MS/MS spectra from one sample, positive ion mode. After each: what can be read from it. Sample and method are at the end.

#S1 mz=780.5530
strong (>30%): 146.9836 184.0758 [C12H10NO+] 597.4836 780.5521
medium (5-30%): 86.0970 [C5H12N+] 125.0011 185.0797 575.5082 [C37H67O4+] 576.4916 598.4882 721.4775 [C39H71NaO8P+ (C3H9N lost)] 722.4800 [C38H70NNaO8P+ (C4H10 lost)] 778.5461
weak (<5%): 164.9957
Annotation: Composition C42H80NNaO8P+; not identified further. Likely class: Glycerophospholipids. Another ion of the same compound would help confirm this. Eluted at 7.4 min.

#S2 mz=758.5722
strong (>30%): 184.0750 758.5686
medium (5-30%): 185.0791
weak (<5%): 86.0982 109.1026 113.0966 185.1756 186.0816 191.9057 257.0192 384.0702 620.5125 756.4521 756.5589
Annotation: Fragments are those of a phosphatidylcholine. Mass fits PC 34:2, C42H80NO8P, as [M+H]+. Eluted at 7.3 min.

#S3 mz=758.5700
strong (>30%): 184.0755
medium (5-30%): 124.9995 [C2H6O4P+] 185.0774 758.5748 [precursor]
weak (<5%): 180.9641 183.9640 184.8957 186.0836 321.1678 478.3193 497.3397 551.0048 755.6533 756.5526
Annotation: PC 34:2, C42H80NO8P, [M+H]+; phosphatidylcholine by its class-specific fragments. Eluted at 7.3 min.

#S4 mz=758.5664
strong (>30%): 184.0751 758.5695 [precursor]
medium (5-30%): 101.0716 756.5439
weak (<5%): 125.0008 183.8922 185.0822 [C9H13O4+] 187.9978 318.0871 362.3421 388.8999 435.3223 496.3368 755.5452
Annotation: [M+H]+ of PC 34:2, C42H80NO8P (rule-based lipid annotation). Eluted at 6.3 min.

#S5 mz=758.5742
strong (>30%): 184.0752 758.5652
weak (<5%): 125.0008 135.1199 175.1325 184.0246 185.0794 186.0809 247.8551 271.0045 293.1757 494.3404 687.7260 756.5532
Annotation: PC 34:2, C42H80NO8P, [M+H]+; phosphatidylcholine by its class-specific fragments. Eluted at 7.3 min.

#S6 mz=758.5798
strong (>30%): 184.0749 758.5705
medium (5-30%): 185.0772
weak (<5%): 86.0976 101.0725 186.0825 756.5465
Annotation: Likely formula C42H80NO8P ([M+H]+, ion C42H81NO8P+). Likely class: Glycerophospholipids. Eluted at 6.4 min.

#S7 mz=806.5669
strong (>30%): 184.0759 [C12H10NO+]
medium (5-30%): 86.0970 [C5H12N+] 146.9836 [C4H4O4P+] 185.0799 621.4791 623.4967 804.5436 806.5704 [precursor]
weak (<5%): 125.0000 [C2H6O4P+] 200.9524 599.5095 601.5165 622.4954 747.4851
Annotation: Likely formula C46H80NO8P ([M+H]+, ion C46H81NO8P+). Likely class: Glycerophospholipids. Eluted at 7.4 min.

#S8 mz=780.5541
strong (>30%): 146.9827 184.0745 597.4880 780.5544 [precursor]
medium (5-30%): 85.1024 [C6H13+] 86.0978 [C5H12N+] 148.9923 185.0874 408.9611 433.0041 598.4952 684.9551 721.4772 [C39H71NaO8P+ (C3H9N lost)] 722.4954
Annotation: Composition C42H80NNaO8P+; not identified further. Likely class: Glycerophospholipids. Another ion of the same compound would help confirm this. Eluted at 7.3 min.

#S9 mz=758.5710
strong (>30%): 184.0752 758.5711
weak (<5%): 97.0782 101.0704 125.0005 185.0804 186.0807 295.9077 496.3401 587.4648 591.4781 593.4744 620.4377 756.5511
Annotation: Level 3: PC 34:2 | C42H80NO8P | [M+H]+. Eluted at 6.3 min.

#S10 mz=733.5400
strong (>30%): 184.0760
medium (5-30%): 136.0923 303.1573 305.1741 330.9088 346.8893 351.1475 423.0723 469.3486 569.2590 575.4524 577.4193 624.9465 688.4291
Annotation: Not annotated. Eluted at 6.5 min.

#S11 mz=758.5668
strong (>30%): 184.0756 [C12H10NO+] 758.5709 [precursor]
medium (5-30%): 185.0771
weak (<5%): 101.0719 125.0021 186.0842 594.4907 755.5182 756.5549
Annotation: Fragments are those of a phosphatidylcholine. Mass fits PC 34:2, C42H80NO8P, as [M+H]+. Eluted at 6.4 min.

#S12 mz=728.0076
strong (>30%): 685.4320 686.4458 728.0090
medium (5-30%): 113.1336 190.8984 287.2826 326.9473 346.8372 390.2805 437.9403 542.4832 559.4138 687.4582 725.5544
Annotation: No annotation. Eluted at 6.9 min.

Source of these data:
Organism or sample type: Homo sapiens
Acquired on: maXis
Preparation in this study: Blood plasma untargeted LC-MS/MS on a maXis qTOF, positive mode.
Sample: treatment: probe drugs (omeprazole, dextromethorphan, caffeine, midazolam); material: blood plasma; clinical group: before antibiotics; method: LC-MS/MS positive mode maXis; time: 005 min after dosing
Data set: INN - Drug Metabolism Blood
